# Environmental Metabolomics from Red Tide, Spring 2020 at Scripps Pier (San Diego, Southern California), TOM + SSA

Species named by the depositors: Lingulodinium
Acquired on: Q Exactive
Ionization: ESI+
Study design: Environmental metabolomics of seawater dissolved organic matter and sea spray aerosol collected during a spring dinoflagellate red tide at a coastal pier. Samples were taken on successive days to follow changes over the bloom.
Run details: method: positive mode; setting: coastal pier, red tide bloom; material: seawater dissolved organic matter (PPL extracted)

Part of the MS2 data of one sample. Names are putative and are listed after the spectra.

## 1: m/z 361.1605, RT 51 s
361.1607 100 C15H25N2O8+ (precursor)
346.1370 6 C14H22N2O8+•
331.1497 2 C14H23N2O7+ (loss of CH2O)
328.1265 10 C14H20N2O7+•
316.1265 1
315.1190 2 C13H19N2O7+ (loss of C2H6O)
297.1082 2 C13H17N2O6+ (loss of C2H8O2)
296.1002 9 C13H16N2O6+•
293.1131 2 C14H17N2O5+ (loss of CH8O3)
287.1237 2 C12H19N2O6+ (loss of C3H6O2)
286.1165 1
269.1131 28 C12H17N2O5+ (loss of C3H8O3)
268.1053 5 C12H16N2O5+•
255.0973 1 C11H15N2O5+
251.1022 1 C12H15N2O4+
244.1054 4 C10H16N2O5+•
237.0866 2
227.1006 1
223.1075 1
213.0868 2 C9H13N2O4+
185.0918 1
184.0844 3 C8H12N2O3+•
173.1285 3 C8H17N2O2+
173.0923 1 C7H13N2O3+
161.1284 3 C7H17N2O2+
152.0704 1 C8H10NO2+
144.1019 3 C7H14NO2+
144.0657 1 C6H10NO3+
129.1024 7
116.0711 1 C5H10NO2+
110.0716 2
102.0554 2 C4H8NO2+
86.0970 3 C5H12N+
84.0814 8 C5H10N+
84.0450 2 C4H6NO+
80.9485 2
## 2: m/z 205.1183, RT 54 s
205.1183 14 C8H17N2O4+ (precursor)
187.1076 9 C8H15N2O3+ (loss of H2O)
173.0920 4
159.1128 5 C7H15N2O2+ (loss of CH2O2)
145.0971 13 C6H13N2O2+ (loss of C2H4O2)
143.0704 4
134.0812 4 C5H12NO3+ (loss of C3H5NO)
127.0867 6 C6H11N2O+ (loss of C2H6O3)
118.0864 5 C5H12NO2+ (loss of C3H5NO2)
115.0392 8 C5H7O3+ (loss of C3H10N2O)
111.0443 8 C6H7O2+ (loss of C2H10N2O2)
104.0709 100 C4H10NO2+
101.0713 3
84.0449 15 C4H6NO+
83.0497 3
## 3: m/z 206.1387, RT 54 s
206.1385 100 C9H20NO4+ (precursor)
174.1123 1 C8H16NO3+ (loss of CH4O)
147.0651 11 C6H11O4+ (loss of C3H9N)
110.0716 1
105.0742 1
104.1073 2 C5H14NO+
104.0709 1 C4H10NO2+
103.0393 2 C4H7O3+
98.0604 1 C5H8NO+
89.0238 3 C3H5O3+
87.0446 6 C4H7O2+
86.0969 1
84.0813 1 C5H10N+
84.0449 1
75.0447 17 C3H7O2+
## 4: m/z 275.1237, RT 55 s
275.1239 100 C11H19N2O6+ (precursor)
260.1002 19 C10H16N2O6+•
239.1023 2 C11H15N2O4+ (loss of 2 H2O)
229.0817 4 C9H13N2O5+ (loss of C2H6O)
228.0738 2 C9H12N2O5+•
227.1022 4 C10H15N2O4+ (loss of CH4O2)
213.0868 3 C9H13N2O4+ (loss of C2H6O2)
212.0791 1
211.0712 2 C9H11N2O4+ (loss of C2H8O2)
201.0868 2 C8H13N2O4+ (loss of C3H6O2)
200.0791 9 C8H12N2O4+•
187.1080 1 C8H15N2O3+ (loss of C3H4O3)
167.0815 5 C8H11N2O2+
162.1322 4
161.1285 5 C7H17N2O2+
152.0582 2
145.1056 4
144.1020 6 C7H14NO2+
144.0657 2 C6H10NO3+
140.0708 1 C7H10NO2+
136.0757 2 C8H10NO+
130.1060 2
130.0864 1 C6H12NO2+
129.1024 9
120.0810 3
116.0708 2 C5H10NO2+
111.0556 1 C5H7N2O+
110.0716 5
102.0554 2 C4H8NO2+
90.0555 2 C3H8NO2+
87.1003 2
87.0558 1 C3H7N2O+
86.0970 8 C5H12N+
85.0846 2
84.0814 14 C5H10N+
84.0450 4 C4H6NO+
## 5: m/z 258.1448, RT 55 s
258.1448 20 C11H20N3O4+ (precursor)
241.1176 6 C11H17N2O4+ (loss of NH3)
240.1344 7 C11H18N3O3+ (loss of H2O)
201.1234 9 C9H17N2O3+ (loss of C2H3NO)
187.1077 100 C8H15N2O3+ (loss of C3H5NO)
175.1192 5
169.0971 27 C8H13N2O2+ (loss of C3H7NO2)
161.1284 14 C7H17N2O2+ (loss of C4H3NO2)
161.0920 4
155.0814 17 C7H11N2O2+
144.1019 17 C7H14NO2+
144.0656 4 C6H10NO3+
143.1179 5 C7H15N2O+
141.1022 39 C7H13N2O+
130.0863 15 C6H12NO2+
129.1023 33
127.0867 30 C6H11N2O+
120.0809 4
116.0708 7 C5H10NO2+
115.0868 4 C5H11N2O+
110.0716 8 C5H8N3+
104.1073 5 C5H14NO+
102.0553 5 C4H8NO2+
98.0605 3
90.0554 4
86.0970 39 C5H12N+
84.0813 59 C5H10N+
84.0450 13 C4H6NO+
## 6: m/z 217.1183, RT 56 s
197.0807 6
130.0863 100 C6H12NO2+ (loss of C3H5NO2)
129.1023 5
113.0599 16 C6H9O2+
86.0969 5 C5H12N+
84.0813 6 C5H10N+
81.0341 10 C5H5O+
## 7: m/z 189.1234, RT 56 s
189.1241 61 C8H17N2O3+ (precursor)
172.1080 24
171.1161 5
144.1020 7 C7H14NO2+ (loss of CH3NO)
144.0654 19 C6H10NO3+ (loss of C2H7N)
143.1177 4
132.0915 5
130.0863 73 C6H12NO2+ (loss of C2H5NO)
129.1022 11
129.0743 6
127.0757 9 C7H11O2+ (loss of CH6N2O)
127.0592 5
120.0808 4
118.0866 8 C5H12NO2+ (loss of C3H5NO)
116.0709 7 C5H10NO2+ (loss of C3H7NO)
115.0504 4
113.0715 6 C5H9N2O+ (loss of C3H8O2)
113.0599 3
112.0872 7
112.0481 4
111.0443 5 C6H7O2+ (loss of C2H10N2O)
110.0718 6
99.0448 4
98.0605 4 C5H8NO+ (loss of C3H9NO2)
95.0496 4
90.0554 34 C3H8NO2+ (loss of C5H9NO)
86.0969 100 C5H12N+
86.0319 4
85.0653 24 C5H9O+
85.0482 12
85.0289 6 C4H5O2+
84.0814 25 C5H10N+
84.0449 18 C4H6NO+
83.0498 7 C5H7O+
81.0704 4
81.0342 4
## 8: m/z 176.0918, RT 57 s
176.0924 7 C7H14NO4+ (precursor)
159.0651 10 C7H11O4+ (loss of NH3)
158.0811 10 C7H12NO3+ (loss of H2O)
144.0655 45 C6H10NO3+ (loss of CH4O)
116.0708 70 C5H10NO2+ (loss of C2H4O2)
98.0604 4 C5H8NO+ (loss of C2H6O3)
84.0449 100 C4H6NO+ (loss of C3H8O3)

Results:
1 (361.1605): Ion C15H25N2O8+, likely [M+H]+ of C15H24N2O8; structure open. Class: Carboxylic acids and derivatives.
2 (205.1183): Ion C8H17N2O4+, likely [M+H]+ of C8H16N2O4; structure open.
Chance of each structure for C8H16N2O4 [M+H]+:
- 0.17 COC(=O)C(C)NC(=O)C(N)C(C)O (in silico)
- 0.83 other
3 (206.1387): Ion formula C9H20NO4+; adduct and structure open.
4 (275.1237): Ion C11H19N2O6+, likely [M+H]+ of C11H18N2O6; structure open.
5 (258.1448): Ion C11H20N3O4+, likely [M+H]+ of C11H19N3O4; structure open.
6 (217.1183): Ion formula C9H17N2O4+; adduct and structure open. Class: Carboxylic acids and derivatives.
7 (189.1234): Ion C8H17N2O3+, likely [M+H]+ of C8H16N2O3; structure open.
8 (176.0918): Ion formula C7H14NO4+; adduct and structure open.
